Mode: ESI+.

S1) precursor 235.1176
69.0335 [100] C4H5O+
87.0440 [93] C4H7O2+
113.9636 [54]
99.0440 [41] C5H7O2+
131.9741 [32]
111.0439 [22] C6H7O2+
193.9300 [21]
129.0545 [19] C6H9O3+
211.9395 [16]
199.0962 [16] C10H15O4+ loss of 2 H2O
212.9640 [14]
83.0491 [14] C5H7O+
101.0596 [13] C5H9O2+
103.0388 [13] C4H7O3+
155.0704 [13] C8H11O3+ loss of C2H8O3
173.0808 [13] C8H13O4+ loss of C2H6O2
235.1155 [13] C10H19O6+ (precursor)
118.0861 [13]
85.0283 [10] C4H5O2+
113.0596 [10] C6H9O2+
181.0858 [10] C10H13O3+ loss of 3 H2O
89.0596 [10] C4H9O2+
73.0285 [9] C3H5O2+
139.0752 [8] C8H11O2+ loss of C2H8O4
188.9245 [8]
217.0973 [7]
71.0492 [7] C4H7O+
81.0335 [7] C5H5O+
What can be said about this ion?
Composition C10H19O6+; not identified further. Estimated probability 0.99. Observed at 0.5 min.
Ranked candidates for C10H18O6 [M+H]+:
OCCOC1COC2C(OCCO)COC12 (0.11)
CC1OCC(O)C(C2OC(C)OCC2O)O1 (0.07)
something else (0.82)

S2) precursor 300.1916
300.1911 [100] C14H26N3O4+ (precursor)
282.1806 [68] C14H24N3O3+ loss of H2O
158.0921 [24] C6H12N3O2+
254.1858 [10] C13H24N3O2+ loss of CH2O2
107.0489 [7] C7H7O+
141.0655 [6] C6H9N2O2+
241.0854 [6]
283.1841 [6]
213.0910 [5]
181.0646 [5]
142.1225 [4] C8H16NO+
70.0651 [4] C4H8N+
159.0761 [4] C6H11N2O3+
236.1755 [4] C13H22N3O+ loss of CH2O2 + H2O
265.1428 [4]
71.0490 [4] C4H7O+
105.0334 [4] C7H5O+
194.1534 [4] C12H20NO+
99.0438 [3] C5H7O2+
195.0804 [3]
111.0803 [3] C7H11O+
208.1808 [3] C12H22N3+ loss of C2H4O4
223.1325 [3] C13H19O3+ loss of CH7N3O
119.0490 [3] C8H7O+
223.0753 [3]
91.0541 [3]
226.0621 [3]
283.1530 [2]
Annotation?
Likely formula C14H25N3O4 ([M+H]+, ion C14H26N3O4+). Estimated probability 0.73. Observed at 3.7 min.

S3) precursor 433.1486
181.0492 [100] C9H9O4+
403.1379 [63] C21H23O8+ loss of CH2O
221.0804 [52] C12H13O4+
167.0700 [34] C9H11O3+
249.0748 [21] C13H13O5+
207.0648 [20] C11H11O4+
193.0855 [13] C11H13O3+
107.0489 [11] C7H7O+
404.1417 [10]
161.0595 [9] C10H9O2+
137.0594 [7] C8H9O2+
316.1304 [7]
235.0591 [7] C12H11O5+
233.0804 [7] C13H13O4+
182.0528 [6]
183.0648 [6] C9H11O4+
123.0437 [5] C7H7O2+
375.2101 [5]
99.0438 [5] C5H7O2+
165.0547 [5] C9H9O3+
387.1432 [5] C21H23O7+ loss of CH2O2
191.0701 [4] C11H11O3+
95.0490 [4] C6H7O+
222.0843 [4]
155.0702 [4]
179.0699 [4]
123.0801 [3]
209.1169 [3]
What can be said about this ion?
Composition C22H25O9+; not identified further. Estimated probability 0.96. Observed at 4.0 min.

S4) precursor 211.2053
95.0854 [100] C7H11+
81.0698 [87] C6H9+
109.1010 [71] C8H13+
69.0699 [48] C5H9+
57.0338 [46] C3H5O+
151.0388 [45]
57.0701 [44] C4H9+
67.0542 [43] C5H7+
193.1221 [32]
83.0855 [32] C6H11+
71.0491 [31] C4H7O+
95.0489 [30]
109.0647 [27]
97.1011 [27] C7H13+
71.0855 [26] C5H11+
99.0439 [26]
123.1165 [25] C9H15+ loss of C5H12O
85.0646 [25] C5H9O+
123.0436 [25]
135.1166 [23]
123.0801 [23]
107.0852 [23] C8H11+
151.0749 [23]
137.0596 [22]
55.0544 [22] C4H7+
193.0857 [22]
165.0902 [21]
119.0855 [21]
Which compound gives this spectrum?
Likely formula C14H26O ([M+H]+, ion C14H27O+). Estimated probability 0.92. Observed at 0.2 min.

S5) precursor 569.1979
205.0468 [100] C9H10NaO4+
569.1985 [86] C28H34NaO11+ (precursor)
249.1116 [24] C14H17O4+
219.1011 [10] C13H15O3+
206.0503 [4]
181.0491 [2]
219.0643 [2]
189.0519 [2]
189.0902 [1]
373.1247 [1]
177.0528 [1]
521.1760 [1]
267.1234 [1]
371.1083 [1]
191.0310 [1]
Annotation?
Likely formula C28H34O11 ([M+Na]+, ion C28H34NaO11+). Estimated probability 0.99. Observed at 3.2 min.

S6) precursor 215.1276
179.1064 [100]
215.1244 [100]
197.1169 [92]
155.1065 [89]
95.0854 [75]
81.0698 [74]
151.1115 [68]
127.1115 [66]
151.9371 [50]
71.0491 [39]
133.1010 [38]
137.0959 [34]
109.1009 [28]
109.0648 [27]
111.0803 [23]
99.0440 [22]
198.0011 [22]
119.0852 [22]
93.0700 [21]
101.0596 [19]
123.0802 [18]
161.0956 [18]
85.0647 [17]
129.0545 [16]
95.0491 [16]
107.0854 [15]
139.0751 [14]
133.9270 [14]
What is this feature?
No annotation. Observed at 2.6 min.

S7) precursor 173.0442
113.0232 [100] C5H5O3+ loss of C2H4O2
85.0283 [43] C4H5O2+ loss of C3H4O3
173.0442 [34] C7H9O5+ (precursor)
99.0440 [32] C5H7O2+ loss of C2H2O3
71.0491 [31] C4H7O+
113.0595 [27]
81.0698 [27]
95.0854 [26]
141.0180 [25] C6H5O4+ loss of CH4O
57.0701 [23] C4H9+
55.0545 [22] C4H7+
127.0753 [19]
69.0699 [18]
85.0647 [17] C5H9O+ loss of C2O4
67.0542 [17] C5H7+
109.1010 [15]
131.0336 [15] C5H7O4+ loss of C2H2O
81.0334 [14] C5H5O+ loss of C2H4O4
57.0337 [14] C3H5O+
83.0490 [13] C5H7O+ loss of C2H2O4
127.0386 [12] C6H7O3+ loss of CH2O2
99.0075 [12] C4H3O3+ loss of C3H6O2
69.0337 [11] C4H5O+
131.0855 [11]
159.0283 [10] C6H7O5+ loss of CH2
97.0646 [10]
99.0803 [10]
71.0855 [10]
What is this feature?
Best ion formula, uncertain: C7H9O5+. Estimated probability 0.87. Observed at 0.1 min.

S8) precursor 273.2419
87.0439 [100] C4H7O2+
57.0702 [28] C4H9+
167.0697 [27]
71.0854 [16] C5H11+
85.1011 [16] C6H13+
73.0282 [14] C3H5O2+
81.0697 [9] C6H9+
109.1014 [8] C8H13+
123.0440 [8]
95.0852 [8] C7H11+
69.0699 [5] C5H9+
99.0438 [5] C5H7O2+
149.1319 [5] C11H17+
214.1319 [4]
153.8756 [4]
Which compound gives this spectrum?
Likely formula C16H32O3 ([M+H]+, ion C16H33O3+). Estimated probability 0.95. Observed at 0.1 min.
Ranked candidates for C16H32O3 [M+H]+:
dodecyl 4-hydroxybutanoate, CCCCCCCCCCCCOC(=O)CCCO (0.08)
4-dodecoxybutanoic acid, CCCCCCCCCCCCOCCCC(=O)O (0.04)
something else (0.88)

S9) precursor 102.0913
102.0912 [100] C5H12NO+ (precursor)
60.0446 [66] C2H6NO+ loss of C3H6
56.0497 [28] C3H6N+ loss of C2H6O
59.0606 [17]
84.0807 [15] C5H10N+ loss of H2O
60.0809 [13] C3H10N+ loss of C2H2O
74.0600 [12] C3H8NO+ loss of C2H4
57.0701 [10] C4H9+ loss of CH3NO
58.0653 [7] C3H8N+ loss of C2H4O
70.0651 [6] C4H8N+ loss of CH4O
57.0337 [6] C3H5O+ loss of C2H7N
83.0602 [4]
85.0283 [3]
55.0545 [3] C4H7+ loss of CH5NO
56.9650 [3]
57.0531 [2]
97.0076 [2]
71.0854 [2]
79.0178 [2]
72.0807 [2]
84.0443 [1]
85.0647 [1]
83.0492 [1]
71.0492 [1]
86.0599 [1]
74.0963 [1]
53.0025 [1]
85.0837 [1]
Best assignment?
Composition C5H12NO+; not identified further. Estimated probability 1.00. Observed at 0.2 min.

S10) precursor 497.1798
137.0596 [100] C8H9O2+
177.0543 [60] C10H9O3+
433.1639 [42] C26H25O6+ loss of CH2O2 + H2O
311.0908 [35] C18H15O5+
315.0858 [16] C17H15O6+
149.0595 [15] C9H9O2+
277.0851 [14] C18H13O3+
329.1013 [14] C18H17O6+
151.0387 [11] C8H7O3+
271.0961 [11] C16H15O4+
299.0905 [10] C17H15O5+
283.0960 [10] C17H15O4+
401.1381 [9] C25H21O5+ loss of C2H8O4
479.1682 [9] C27H27O8+ loss of H2O
167.0698 [9] C9H11O3+
161.0593 [8] C10H9O2+
449.1590 [7] C26H25O7+ loss of CH4O2
421.1631 [7] C25H25O6+ loss of C2H4O3
434.1679 [7]
451.1743 [6] C26H27O7+ loss of CH2O2
297.1103 [5]
285.1113 [5] C17H17O4+
461.1593 [5] C27H25O7+ loss of 2 H2O
312.0946 [5]
279.0642 [4] C17H11O4+
123.0427 [4]
109.0646 [4] C7H9O+
268.0731 [4]
What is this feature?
Composition C27H29O9+; not identified further. Estimated probability 0.95. Observed at 3.9 min.

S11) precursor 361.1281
167.0701 [100] C9H11O3+
181.0494 [93] C9H9O4+
283.0965 [27] C17H15O4+ loss of C2H6O3
181.0852 [22] C10H13O3+
99.0440 [20] C5H7O2+
107.0489 [19] C7H7O+
137.0595 [18] C8H9O2+
179.0700 [17] C10H11O3+
163.0753 [16] C10H11O2+
189.0910 [16] C12H13O2+
101.0596 [15] C5H9O2+
57.0337 [15] C3H5O+
125.0960 [14] C8H13O+
161.0595 [14] C10H9O2+
307.1900 [14]
191.0698 [13] C11H11O3+
315.1205 [13]
343.1162 [13] C19H19O6+ loss of H2O
151.0753 [13] C9H11O2+
207.0648 [12] C11H11O4+
95.0855 [12] C7H11+
95.0491 [11] C6H7O+
163.0386 [11] C9H7O3+
109.0645 [11] C7H9O+
180.0773 [11] C10H12O3+•
107.0853 [11] C8H11+
123.0802 [10] C8H11O+
81.0697 [10] C6H9+
Which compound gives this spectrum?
Likely formula C19H20O7 ([M+H]+, ion C19H21O7+). Estimated probability 0.91. Observed at 3.9 min.
Ranked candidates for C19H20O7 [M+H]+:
COc1cc(C2Oc3c(OC)cc(C=O)cc3C2CO)cc(OC)c1O (0.15)
something else (0.85)

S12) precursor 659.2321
181.0492 [100] C9H9O4+
415.1380 [30] C22H23O8+
235.0961 [17] C13H15O4+
167.0700 [17] C9H11O3+
233.0804 [13] C13H13O4+
279.0857 [11] C14H15O6+
385.1277 [9] C21H21O7+
221.0802 [8] C12H13O4+
261.0753 [6] C14H13O5+
182.0528 [6]
353.1006 [6] C20H17O6+
217.0855 [5] C13H13O3+
175.0751 [5] C11H11O2+
137.0597 [5] C8H9O2+
416.1414 [4]
207.0646 [4] C11H11O4+
433.1483 [4] C22H25O9+
403.1379 [4] C21H23O8+
219.0641 [4]
249.0740 [4]
401.1227 [4]
191.0700 [3]
397.1273 [3]
225.0748 [3]
205.0855 [3]
161.0593 [3]
107.0490 [3]
207.1013 [3]
What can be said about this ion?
Likely formula C33H38O14 ([M+H]+, ion C33H39O14+). Likely class: Furanoid lignans. Estimated probability 0.98. Observed at 4.2 min.

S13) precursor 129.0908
83.0490 [100] C5H7O+ loss of C2H6O
69.0699 [97] C5H9+ loss of C2H4O2
55.0545 [93] C4H7+ loss of C3H6O2
83.0854 [88] C6H11+ loss of CH2O2
111.0803 [49] C7H11O+ loss of H2O
129.0908 [47] C7H13O2+ (precursor)
111.0439 [29]
84.0443 [28]
68.9972 [27]
69.0336 [19] C4H5O+ loss of C3H8O
55.0181 [18] C3H3O+ loss of C4H10O
101.0596 [17] C5H9O2+ loss of C2H4
71.0491 [17] C4H7O+ loss of C3H6O
73.0284 [17] C3H5O2+ loss of C4H8
93.0697 [16] C7H9+ loss of 2 H2O
87.0439 [15] C4H7O2+ loss of C3H6
59.0494 [13] C3H7O+ loss of C4H6O
85.0283 [13] C4H5O2+ loss of C3H8
67.0543 [13] C5H7+ loss of C2H6O2
57.0337 [12] C3H5O+ loss of C4H8O
57.0701 [12] C4H9+ loss of C3H4O2
86.0599 [11]
84.0809 [9]
85.0645 [8] C5H9O+ loss of C2H4O
100.0756 [7]
87.0803 [6] C5H11O+ loss of C2H2O
82.0652 [6]
58.0655 [6]
What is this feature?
Likely formula C7H12O2 ([M+H]+, ion C7H13O2+). Estimated probability 0.88. Observed at 0.1 min.

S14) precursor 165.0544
105.0334 [100] C7H5O+ loss of C2H4O2
95.0854 [23]
109.1010 [17]
165.0544 [15] C9H9O3+ (precursor)
133.0282 [13] C8H5O2+ loss of CH4O
137.0596 [12] C8H9O2+ loss of CO
81.0698 [12] C6H9+ loss of C3O3
119.0854 [9]
67.0543 [9] C5H7+ loss of C4H2O3
147.0802 [8]
123.0802 [8]
137.0958 [8]
91.0541 [7] C7H7+ loss of C2H2O3
123.0439 [7] C7H7O2+ loss of C2H2O
106.0367 [6]
95.0492 [5] C6H7O+ loss of C3H2O2
109.0646 [4] C7H9O+ loss of C2O2
105.0697 [4]
93.0698 [4]
55.0544 [4]
133.0646 [4]
119.0491 [3]
147.1164 [3]
147.0438 [3]
123.1165 [2]
81.0334 [2]
107.0489 [2]
137.0231 [2]
Best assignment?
Composition C9H9O3+; not identified further. Estimated probability 1.00. Observed at 0.2 min.

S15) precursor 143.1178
143.1176 [100] C7H15N2O+ (precursor)
74.0599 [20] C3H8NO+ loss of C4H7N
56.0497 [20] C3H6N+ loss of C4H9NO
125.1071 [19] C7H13N2+ loss of H2O
116.1068 [19] C6H14NO+ loss of HCN
73.0759 [16] C3H9N2+ loss of C4H6O
70.0651 [16] C4H8N+ loss of C3H7NO
59.0606 [13] C2H7N2+ loss of C5H8O
58.0653 [13] C3H8N+ loss of C4H7NO
72.0807 [11] C4H10N+ loss of C3H5NO
84.0807 [11] C5H10N+ loss of C2H5NO
87.0916 [11] C4H11N2+ loss of C3H4O
102.0912 [11] C5H12NO+ loss of C2H3N
98.0963 [10] C6H12N+ loss of CH3NO
60.0446 [10] C2H6NO+ loss of C5H9N
88.0756 [10] C4H10NO+ loss of C3H5N
83.0602 [8] C4H7N2+ loss of C3H8O
100.0756 [8] C5H10NO+ loss of C2H5N
100.1119 [7] C6H14N+ loss of HNCO
97.0759 [7] C5H9N2+ loss of C2H6O
126.0910 [7] C7H12NO+ loss of NH3
86.0599 [6] C4H8NO+ loss of C3H7N
120.0234 [6]
99.0916 [6] C5H11N2+ loss of C2H4O
101.0709 [6] C4H9N2O+ loss of C3H6
83.0854 [5] C6H11+ loss of CH4N2O
101.1073 [5] C5H13N2+ loss of C2H2O
98.0600 [5] C5H8NO+ loss of C2H7N
Best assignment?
Composition C7H15N2O+; not identified further. Estimated probability 0.97. Observed at 0.2 min.

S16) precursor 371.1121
341.1013 [100] C19H17O6+ loss of CH2O
339.1219 [57]
323.0904 [51] C19H15O5+ loss of CH4O2
309.0751 [33] C18H13O5+ loss of C2H6O2
189.0545 [32] C11H9O3+
338.1103 [30]
167.0701 [29] C9H11O3+
281.0802 [28] C17H13O4+ loss of C3H6O3
217.0855 [25] C13H13O3+
293.0801 [25] C18H13O4+ loss of C2H6O3
137.0596 [24] C8H9O2+
313.1066 [24] C18H17O5+ loss of C2H2O2
55.0181 [24] C3H3O+
263.0697 [23] C17H11O3+
295.0953 [22] C18H15O4+ loss of C2H4O3
300.0990 [22] C17H16O5+•
253.0851 [21] C16H13O3+
161.0594 [19] C10H9O2+
322.0826 [17] C19H14O5+•
310.0820 [17]
353.1378 [17]
342.1054 [17]
321.1112 [16]
139.0388 [15] C7H7O3+
201.0543 [15] C12H9O3+
187.0753 [15] C12H11O2+
280.0722 [15] C17H12O4+•
265.0855 [15] C17H13O3+
Identity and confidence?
Best ion formula, uncertain: C20H19O7+. Estimated probability 0.59. Observed at 4.3 min.

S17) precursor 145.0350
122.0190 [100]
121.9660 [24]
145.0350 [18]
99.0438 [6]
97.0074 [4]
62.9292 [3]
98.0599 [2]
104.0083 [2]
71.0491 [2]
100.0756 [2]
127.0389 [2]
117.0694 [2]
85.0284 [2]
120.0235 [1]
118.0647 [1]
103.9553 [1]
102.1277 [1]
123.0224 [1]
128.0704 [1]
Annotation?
Not annotated. Observed at 3.8 min.

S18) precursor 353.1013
353.1010 [100] C20H17O6+ (precursor)
265.0855 [29] C17H13O3+ loss of C3H4O3
293.0804 [27] C18H13O4+ loss of C2H4O2
325.1064 [23] C19H17O5+ loss of CO
209.1168 [22]
237.0903 [15] C16H13O2+
282.0883 [15] C17H14O4+•
310.0826 [12] C18H14O5+•
125.0959 [10]
99.0440 [9] C5H7O2+
95.0854 [7]
335.1837 [7]
107.0855 [7] C8H11+
123.0802 [7] C8H11O+
334.2067 [6]
109.0648 [6] C7H9O+
101.0597 [6] C5H9O2+
307.0951 [6] C19H15O4+ loss of CH2O2
335.0904 [6] C20H15O5+ loss of H2O
266.0922 [6]
121.1009 [6]
111.0804 [5]
119.0855 [5] C9H11+
127.1116 [5]
93.0698 [5] C7H9+
183.1021 [5]
317.2107 [5]
81.0697 [5] C6H9+
What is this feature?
Composition C20H17O6+; not identified further. Estimated probability 1.00. Observed at 4.5 min.

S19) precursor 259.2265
73.0283 [100] C3H5O2+
71.0854 [46] C5H11+
57.0701 [45] C4H9+
85.1011 [11] C6H13+
95.0855 [10] C7H11+
81.0699 [9] C6H9+
97.1009 [6] C7H13+
91.0388 [6] C3H7O3+
99.0441 [6] C5H7O2+
93.0700 [6] C7H9+
213.0912 [6]
189.1617 [5]
109.1015 [5] C8H13+
123.0800 [5] C8H11O+
Best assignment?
Likely formula C15H30O3 ([M+H]+, ion C15H31O3+). Estimated probability 0.92. Observed at 0.1 min.
Ranked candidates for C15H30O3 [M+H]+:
dodecyl 3-hydroxypropanoate, CCCCCCCCCCCCOC(=O)CCO (0.41)
dodecyl 2-hydroxypropanoate, CCCCCCCCCCCCOC(=O)C(C)O (0.05)
3-dodecoxypropanoic acid, CCCCCCCCCCCCOCCC(=O)O (0.04)
something else (0.50)

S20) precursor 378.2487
59.0493 [100] C3H7O+
125.0959 [16] C8H13O+
316.1068 [12]
107.0490 [11] C7H7O+
95.0854 [10] C7H11+
107.0854 [10] C8H11+
99.0439 [9] C5H7O2+
127.1117 [9] C8H15O+
207.0648 [9] C11H11O4+
83.0490 [9] C5H7O+
111.0803 [8] C7H11O+
71.0491 [8] C4H7O+
123.0802 [8] C8H11O+
343.2123 [8]
101.0596 [7] C5H9O2+
109.0647 [7] C7H9O+
209.1168 [7]
155.1062 [7] C9H15O2+
121.1010 [7] C9H13+
83.0855 [7] C6H11+
93.0698 [7] C7H9+
85.0647 [7] C5H9O+
81.0698 [7] C6H9+
149.0960 [7] C10H13O+
55.0545 [6] C4H7+
181.0493 [6] C9H9O4+
135.0802 [6] C9H11O+
147.1167 [5] C11H15+
Best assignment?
Likely formula C18H32O7 ([M+NH4]+, ion C18H36NO7+). Estimated probability 0.96. Observed at 4.1 min.

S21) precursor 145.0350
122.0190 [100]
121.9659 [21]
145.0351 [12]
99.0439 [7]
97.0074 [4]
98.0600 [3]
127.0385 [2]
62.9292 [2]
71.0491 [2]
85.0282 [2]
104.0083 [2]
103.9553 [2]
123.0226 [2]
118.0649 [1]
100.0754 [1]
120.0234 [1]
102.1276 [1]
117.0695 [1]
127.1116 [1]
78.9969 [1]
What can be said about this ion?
Unknown. Observed at 3.3 min.

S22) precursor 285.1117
253.0855 [100] C16H13O3+ loss of CH4O
285.1111 [72] C17H17O4+ (precursor)
225.0907 [45] C15H13O2+ loss of C2H4O2
161.0594 [19] C10H9O2+
254.0899 [14]
221.0595 [13] C15H9O2+ loss of C2H8O2
267.1566 [9]
244.9352 [6]
89.0607 [5]
133.0858 [5]
226.0942 [4]
270.0892 [4]
193.0648 [4] C14H9O+ loss of C3H8O3
239.1488 [4]
238.0620 [3]
137.0608 [2]
210.0675 [2]
222.1603 [2]
95.0864 [2]
262.9461 [2]
99.0447 [2]
267.9511 [2]
240.2325 [1]
268.1635 [1]
Which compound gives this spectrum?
Composition C17H17O4+; not identified further. Estimated probability 1.00. Observed at 1.8 min.

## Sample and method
Source given for the study: built environment
MS platform: Q Exactive
Extract: 50% ethanol
Method: C18 positive ESI Q Exactive Plus
Material: cloth surface swab
Setting: office building
Surface location: floor_by_exit
Study: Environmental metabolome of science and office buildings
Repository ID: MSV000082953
